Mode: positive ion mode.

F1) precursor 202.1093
202.109 ... 490 "precursor"; 179.093 ... 281; 175.098 ... 62 "C9H11N4+ (HCN lost)"; 167.107 ... 23; 163.098 ... 47 "C8H11N4+ (C2HN lost)"; 162.091 ... 75; 162.085 ... 70; 162.078 ... 36; 161.969 ... 38; 161.082 ... 999 "C8H9N4+ (C2H3N lost)"; 160.087 ... 27; 149.083 ... 31; 148.087 ... 33; 146.072 ... 28; 137.970 ... 46; 136.087 ... 49 "C7H10N3+ (C3H2N2 lost)"; 135.067 ... 32; 134.072 ... 71 "C7H8N3+ (C3H4N2 lost)"; 128.144 ... 68; 122.072 ... 56 "C6H8N3+ (C4H4N2 lost)"; 121.064 ... 53; 120.056 ... 173 "C6H6N3+ (C4H6N2 lost)"; 118.992 ... 24; 116.952 ... 28; 114.956 ... 33; 111.019 ... 28; 110.072 ... 25; 108.056 ... 28; 107.061 ... 34; 97.076 ... 24; 95.061 ... 31; 93.045 ... 69 "C5H5N2+"; 90.957 ... 24; 85.076 ... 27; 81.045 ... 30; 79.029 ... 44 "C4H3N2+"
Annotation: Composition C10H12N5+; not identified further. Confidence 0.99. Retention 8.1 min.

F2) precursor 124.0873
124.087 ... 999 "precursor"; 107.061 ... 103 "C6H7N2+ (NH3 lost)"; 97.076 ... 22 "C5H9N2+ (HCN lost)"; 85.076 ... 30 "C4H9N2+ (C2HN lost)"; 84.064 ... 19; 84.045 ... 13; 83.061 ... 393 "C4H7N2+ (C2H3N lost)"; 82.065 ... 10; 82.053 ... 8; 81.045 ... 27 "C4H5N2+ (C2H5N lost)"; 68.050 ... 9; 66.034 ... 17 "C4H4N+ (C2H6N2 lost)"; 58.053 ... 14; 57.058 ... 13; 56.050 ... 12
Annotation: Composition C6H10N3+; not identified further. Confidence 1.00. Retention 8.2 min.

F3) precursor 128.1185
128.119 ... 151 "precursor"; 112.095 ... 74; 111.092 ... 999 "C6H11N2+ (NH3 lost)"; 111.056 ... 25; 101.071 ... 40; 88.076 ... 28; 87.092 ... 167 "C4H11N2+ (C2H3N lost)"; 86.097 ... 37; 86.080 ... 21; 86.060 ... 40; 85.076 ... 338 "C4H9N2+ (C2H5N lost)"; 84.081 ... 35; 83.061 ... 310 "C4H7N2+ (C2H7N lost)"; 72.081 ... 27; 71.069 ... 24; 70.065 ... 519 "C4H8N+ (C2H6N2 lost)"; 60.045 ... 470; 59.061 ... 701 "C2H7N2+ (C4H7N lost)"; 58.066 ... 39
Annotation: Composition C6H14N3+; not identified further. Confidence 1.00. Retention 8.2 min.
Structure candidates for C6H13N3 [M+H]+, most likely first: 2-(2-methyl-4,5-dihydroimidazol-1-yl)ethanamine, CC1=NCCN1CCN: 10%; something else: 90%

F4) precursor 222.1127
222.113 ... 999 "precursor"; 200.973 ... 107; 182.962 ... 30; 179.127 ... 57; 178.123 ... 486 "C11H16NO+ (CO2 lost)"; 177.957 ... 29; 176.973 ... 34; 165.055 ... 98 "C9H9O3+ (C3H7N lost)"; 164.042 ... 20; 163.039 ... 88 "C9H7O3+ (C3H9N lost)"; 159.969 ... 208; 156.983 ... 54; 155.975 ... 71; 153.959 ... 27; 149.024 ... 39 "C8H5O3+ (C4H11N lost)"; 141.959 ... 217; 139.964 ... 31; 139.003 ... 18; 137.964 ... 19; 135.044 ... 118 "C8H7O2+ (C4H9NO lost)"; 133.936 ... 18; 131.975 ... 58; 121.065 ... 48 "C8H9O+"; 120.053 ... 19; 119.049 ... 462 "C8H7O+"; 118.042 ... 21; 113.964 ... 133; 93.070 ... 96 "C7H9+"; 91.054 ... 170 "C7H7+"; 79.054 ... 20 "C6H7+"; 72.938 ... 21; 60.081 ... 36 "C3H10N+"; 59.073 ... 46; 59.069 ... 19; 58.066 ... 477 "C3H8N+"; 56.938 ... 17
Annotation: Composition C12H16NO3+; not identified further. Confidence 1.00. Retention 8.8 min.

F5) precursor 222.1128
222.113 ... 999 "precursor"; 212.925 ... 25; 200.973 ... 96; 195.176 ... 32; 179.126 ... 61; 178.123 ... 440 "C11H16NO+ (CO2 lost)"; 177.957 ... 42; 176.972 ... 59; 165.055 ... 180 "C9H9O3+ (C3H7N lost)"; 163.039 ... 89 "C9H7O3+ (C3H9N lost)"; 159.969 ... 40; 155.975 ... 66; 149.024 ... 47 "C8H5O3+ (C4H11N lost)"; 141.959 ... 38; 135.044 ... 145 "C8H7O2+ (C4H9NO lost)"; 130.161 ... 25; 121.065 ... 86 "C8H9O+"; 120.053 ... 35; 119.049 ... 480 "C8H7O+"; 113.964 ... 41; 93.070 ... 87 "C7H9+"; 91.054 ... 151 "C7H7+"; 71.896 ... 21; 60.081 ... 41 "C3H10N+"; 59.073 ... 80; 58.066 ... 506 "C3H8N+"
Annotation: Composition C12H16NO3+; not identified further. Confidence 1.00. Retention 9.0 min.

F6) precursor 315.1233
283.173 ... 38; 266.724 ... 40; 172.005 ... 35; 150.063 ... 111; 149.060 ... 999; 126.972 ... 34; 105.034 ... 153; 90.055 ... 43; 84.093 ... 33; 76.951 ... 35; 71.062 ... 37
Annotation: Not annotated. Retention 9.1 min.

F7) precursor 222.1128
222.113 ... 999 "precursor"; 200.973 ... 69; 179.126 ... 55; 178.123 ... 557 "C11H16NO+ (CO2 lost)"; 177.957 ... 33; 176.972 ... 29; 174.994 ... 28; 165.055 ... 141 "C9H9O3+ (C3H7N lost)"; 163.039 ... 137 "C9H7O3+ (C3H9N lost)"; 159.969 ... 38; 155.975 ... 47; 149.024 ... 55 "C8H5O3+ (C4H11N lost)"; 146.962 ... 20; 141.959 ... 31; 137.965 ... 32; 135.044 ... 160 "C8H7O2+ (C4H9NO lost)"; 123.081 ... 27; 121.065 ... 79 "C8H9O+"; 120.053 ... 49; 119.049 ... 552 "C8H7O+"; 118.041 ... 54; 93.070 ... 118 "C7H9+"; 91.054 ... 150 "C7H7+"; 79.054 ... 45 "C6H7+"; 60.081 ... 26 "C3H10N+"; 59.074 ... 40; 58.066 ... 518 "C3H8N+"
Annotation: Composition C12H16NO3+; not identified further. Confidence 1.00. Retention 9.1 min.

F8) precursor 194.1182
194.118 ... 999 "precursor"; 176.973 ... 145; 171.038 ... 31; 158.961 ... 27; 153.027 ... 37; 149.060 ... 48 "C9H9O2+ (C2H7N lost)"; 137.096 ... 29 "C9H13O+ (C2H3NO lost)"; 136.048 ... 35; 135.044 ... 462 "C8H7O2+ (C3H9N lost)"; 133.086 ... 58; 131.951 ... 31; 128.952 ... 55; 107.071 ... 31; 91.892 ... 31; 89.060 ... 261; 70.066 ... 26 "C4H8N+"; 63.919 ... 23; 58.066 ... 147 "C3H8N+"
Annotation: Composition C11H16NO2+; not identified further. Confidence 0.99. Retention 9.2 min.
Structure candidates, most likely first: (3-carboxyphenyl)methyl-trimethylazanium, C[N+](C)(C)Cc1cccc(C(=O)O)c1 as [M]+: 22%; (4-carboxyphenyl)methyl-trimethylazanium, C[N+](C)(C)Cc1ccc(C(=O)O)cc1 as [M]+: 17%; 1,3-Benzodioxolylbutanamine, CCC(N)Cc1ccc2c(c1)OCO2 as [M+H]+: 11%; C[N+](C)(C)CC(=O)c1ccc(O)cc1 as [M]+ (in silico): 3%; something else: 47%

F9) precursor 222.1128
222.113 ... 999 "precursor"; 200.973 ... 68; 179.127 ... 45; 178.123 ... 449 "C11H16NO+ (CO2 lost)"; 177.957 ... 32; 176.972 ... 24; 165.055 ... 160 "C9H9O3+ (C3H7N lost)"; 163.039 ... 138 "C9H7O3+ (C3H9N lost)"; 158.853 ... 19; 155.975 ... 77; 141.959 ... 40; 135.044 ... 136 "C8H7O2+ (C4H9NO lost)"; 121.065 ... 90 "C8H9O+"; 120.053 ... 48; 119.049 ... 568 "C8H7O+"; 118.042 ... 29; 113.964 ... 24; 110.989 ... 17; 93.070 ... 149 "C7H9+"; 91.054 ... 162 "C7H7+"; 90.977 ... 20; 79.055 ... 38 "C6H7+"; 72.081 ... 20; 60.081 ... 44 "C3H10N+"; 59.073 ... 27; 58.066 ... 589 "C3H8N+"; 53.074 ... 16
Annotation: Composition C12H16NO3+; not identified further. Confidence 1.00. Retention 9.3 min.

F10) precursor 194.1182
194.118 ... 999 "precursor"; 176.972 ... 79; 136.048 ... 56; 135.044 ... 579 "C8H7O2+ (C3H9N lost)"; 133.086 ... 68; 125.964 ... 28; 107.049 ... 39 "C7H7O+ (C4H9NO lost)"; 89.060 ... 238; 85.065 ... 22; 85.014 ... 22; 69.915 ... 26; 69.070 ... 24 "C5H9+"; 58.974 ... 21; 58.066 ... 219 "C3H8N+"; 54.980 ... 19
Annotation: Composition C11H16NO2+; not identified further. Confidence 1.00. Retention 9.3 min.
Structure candidates for C11H16NO2 [M]+, most likely first: (4-carboxyphenyl)methyl-trimethylazanium, C[N+](C)(C)Cc1ccc(C(=O)O)cc1: 15%; something else: 85%

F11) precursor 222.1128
222.113 ... 999 "precursor"; 200.973 ... 45; 179.127 ... 49; 178.123 ... 445 "C11H16NO+ (CO2 lost)"; 177.956 ... 29; 165.055 ... 137 "C9H9O3+ (C3H7N lost)"; 163.039 ... 103 "C9H7O3+ (C3H9N lost)"; 159.969 ... 20; 155.975 ... 64; 149.023 ... 38 "C8H5O3+ (C4H11N lost)"; 136.972 ... 19; 136.008 ... 19; 135.044 ... 177 "C8H7O2+ (C4H9NO lost)"; 123.081 ... 32; 121.065 ... 55 "C8H9O+"; 120.053 ... 43; 119.049 ... 505 "C8H7O+"; 113.964 ... 27; 108.850 ... 22; 96.089 ... 17; 93.070 ... 116 "C7H9+"; 91.054 ... 142 "C7H7+"; 89.060 ... 25; 79.054 ... 25 "C6H7+"; 78.055 ... 23 "C2H8NO2+"; 61.938 ... 15; 60.081 ... 42 "C3H10N+"; 59.073 ... 56; 58.066 ... 481 "C3H8N+"; 57.034 ... 17; 54.897 ... 15
Annotation: Composition C12H16NO3+; not identified further. Confidence 1.00. Retention 9.5 min.

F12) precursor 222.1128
222.113 ... 999 "precursor"; 200.973 ... 62; 179.126 ... 61; 178.123 ... 492 "C11H16NO+ (CO2 lost)"; 177.957 ... 44; 165.055 ... 136 "C9H9O3+ (C3H7N lost)"; 163.039 ... 119 "C9H7O3+ (C3H9N lost)"; 162.007 ... 20; 155.975 ... 57; 141.959 ... 45; 137.965 ... 21; 135.045 ... 89 "C8H7O2+ (C4H9NO lost)"; 123.081 ... 30; 121.065 ... 61 "C8H9O+"; 120.053 ... 46; 119.050 ... 533 "C8H7O+"; 113.964 ... 28; 93.070 ... 93 "C7H9+"; 91.892 ... 20; 91.054 ... 142 "C7H7+"; 87.009 ... 20; 79.054 ... 29 "C6H7+"; 69.951 ... 17; 60.085 ... 16; 60.081 ... 49 "C3H10N+"; 59.073 ... 48; 59.069 ... 17; 58.066 ... 454 "C3H8N+"
Annotation: Composition C12H16NO3+; not identified further. Confidence 1.00. Retention 9.6 min.

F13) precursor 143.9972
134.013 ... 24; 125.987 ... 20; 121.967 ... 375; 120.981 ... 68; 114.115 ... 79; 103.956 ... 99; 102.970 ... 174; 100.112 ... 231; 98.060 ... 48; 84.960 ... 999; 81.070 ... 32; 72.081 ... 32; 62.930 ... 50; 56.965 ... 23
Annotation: Unassigned. Retention 9.6 min.

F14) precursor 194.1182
194.118 ... 999 "precursor"; 176.972 ... 99; 172.977 ... 28; 137.096 ... 27 "C9H13O+ (C2H3NO lost)"; 135.044 ... 483 "C8H7O2+ (C3H9N lost)"; 133.086 ... 79; 131.951 ... 37; 130.871 ... 25; 130.017 ... 38; 128.951 ... 41; 121.065 ... 28 "C8H9O+ (C3H7NO lost)"; 113.978 ... 27; 89.060 ... 304; 58.066 ... 151 "C3H8N+"
Annotation: Composition C11H16NO2+; not identified further. Confidence 0.99. Retention 9.7 min.
Structure candidates, most likely first: (3-carboxyphenyl)methyl-trimethylazanium, C[N+](C)(C)Cc1cccc(C(=O)O)c1 as [M]+: 22%; (4-carboxyphenyl)methyl-trimethylazanium, C[N+](C)(C)Cc1ccc(C(=O)O)cc1 as [M]+: 17%; 1,3-Benzodioxolylbutanamine, CCC(N)Cc1ccc2c(c1)OCO2 as [M+H]+: 11%; C[N+](C)(C)CC(=O)c1ccc(O)cc1 as [M]+ (in silico): 3%; something else: 47%

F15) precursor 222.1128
222.113 ... 999 "precursor"; 200.973 ... 35; 179.126 ... 48; 178.123 ... 457 "C11H16NO+ (CO2 lost)"; 177.957 ... 44; 165.055 ... 170 "C9H9O3+ (C3H7N lost)"; 163.039 ... 118 "C9H7O3+ (C3H9N lost)"; 159.970 ... 36; 156.982 ... 30; 155.975 ... 54; 149.024 ... 32 "C8H5O3+ (C4H11N lost)"; 135.044 ... 133 "C8H7O2+ (C4H9NO lost)"; 128.951 ... 24; 123.081 ... 24; 121.065 ... 85 "C8H9O+"; 120.053 ... 56; 119.049 ... 498 "C8H7O+"; 113.964 ... 36; 93.070 ... 139 "C7H9+"; 91.054 ... 180 "C7H7+"; 79.087 ... 19; 79.055 ... 28 "C6H7+"; 60.081 ... 67 "C3H10N+"; 59.073 ... 42; 58.066 ... 496 "C3H8N+"
Annotation: Composition C12H16NO3+; not identified further. Confidence 1.00. Retention 9.8 min.

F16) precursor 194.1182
194.118 ... 999 "precursor"; 190.852 ... 24; 176.972 ... 55; 149.060 ... 37 "C9H9O2+ (C2H7N lost)"; 136.048 ... 29; 135.045 ... 401 "C8H7O2+ (C3H9N lost)"; 133.926 ... 26; 133.086 ... 58; 128.952 ... 33; 107.070 ... 39; 89.060 ... 186; 73.029 ... 25 "C3H5O2+"; 69.060 ... 22; 68.897 ... 21; 64.938 ... 22; 64.895 ... 24; 60.081 ... 24 "C3H10N+"; 59.050 ... 30 "C3H7O+"; 58.066 ... 188 "C3H8N+"; 55.055 ... 21 "C4H7+"
Annotation: Composition C11H16NO2+; not identified further. Confidence 0.99. Retention 9.8 min.
Structure candidates, most likely first: (3-carboxyphenyl)methyl-trimethylazanium, C[N+](C)(C)Cc1cccc(C(=O)O)c1 as [M]+: 22%; (4-carboxyphenyl)methyl-trimethylazanium, C[N+](C)(C)Cc1ccc(C(=O)O)cc1 as [M]+: 17%; 1,3-Benzodioxolylbutanamine, CCC(N)Cc1ccc2c(c1)OCO2 as [M+H]+: 11%; C[N+](C)(C)CC(=O)c1ccc(O)cc1 as [M]+ (in silico): 3%; something else: 47%

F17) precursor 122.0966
122.097 ... 999 "precursor"; 106.074 ... 26; 105.070 ... 118 "C8H9+ (NH3 lost)"; 105.034 ... 35; 96.045 ... 109; 95.086 ... 58 "C7H11+ (HCN lost)"; 95.060 ... 27; 81.070 ... 40 "C6H9+ (C2H3N lost)"; 80.050 ... 28 "C5H6N+ (C3H6 lost)"; 79.055 ... 57 "C6H7+ (C2H5N lost)"; 79.018 ... 36; 76.040 ... 21; 61.040 ... 37
Annotation: Composition C8H12N+; not identified further. Confidence 0.99. Retention 10.0 min.

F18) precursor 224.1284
224.128 ... 999 "precursor"; 200.973 ... 45; 193.934 ... 15; 179.126 ... 39; 177.956 ... 40; 166.058 ... 75; 165.128 ... 18 "C11H17O+ (CHNO2 lost)"; 165.055 ... 339 "C9H9O3+ (C3H9N lost)"; 159.969 ... 21; 155.975 ... 47; 141.959 ... 36; 121.065 ... 223 "C8H9O+"; 119.049 ... 34 "C8H7O+"; 113.964 ... 50; 105.070 ... 18 "C8H9+"; 94.073 ... 18; 93.070 ... 271 "C7H9+"; 91.054 ... 34 "C7H7+"; 90.977 ... 30; 84.960 ... 21; 81.070 ... 15 "C6H9+"; 79.054 ... 81 "C6H7+"; 60.081 ... 84 "C3H10N+"; 58.066 ... 112 "C3H8N+"; 53.039 ... 11
Annotation: Composition C12H18NO3+; not identified further. Confidence 1.00. Retention 10.0 min.

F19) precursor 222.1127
222.113 ... 999 "precursor"; 200.973 ... 32; 179.126 ... 47; 178.123 ... 460 "C11H16NO+ (CO2 lost)"; 177.956 ... 21; 176.973 ... 20; 173.995 ... 18; 165.055 ... 174 "C9H9O3+ (C3H7N lost)"; 163.039 ... 110 "C9H7O3+ (C3H9N lost)"; 159.969 ... 38; 155.975 ... 45; 153.922 ... 21; 149.023 ... 22; 141.959 ... 60; 135.044 ... 148 "C8H7O2+ (C4H9NO lost)"; 130.968 ... 20; 121.065 ... 88 "C8H9O+"; 120.053 ... 49; 119.049 ... 409 "C8H7O+"; 113.964 ... 24; 93.070 ... 108 "C7H9+"; 91.054 ... 106 "C7H7+"; 79.956 ... 20; 79.054 ... 34 "C6H7+"; 79.023 ... 16; 60.081 ... 57 "C3H10N+"; 59.073 ... 40; 59.050 ... 23; 58.066 ... 596 "C3H8N+"; 51.973 ... 17
Annotation: Composition C12H16NO3+; not identified further. Confidence 1.00. Retention 10.0 min.

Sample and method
Acquired on: Q Exactive
Study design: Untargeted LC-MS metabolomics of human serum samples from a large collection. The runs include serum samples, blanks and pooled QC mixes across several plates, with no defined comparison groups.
Run type: blank
Data set: U19 T1000 Serum Untargeted Metabolomics
Keywords: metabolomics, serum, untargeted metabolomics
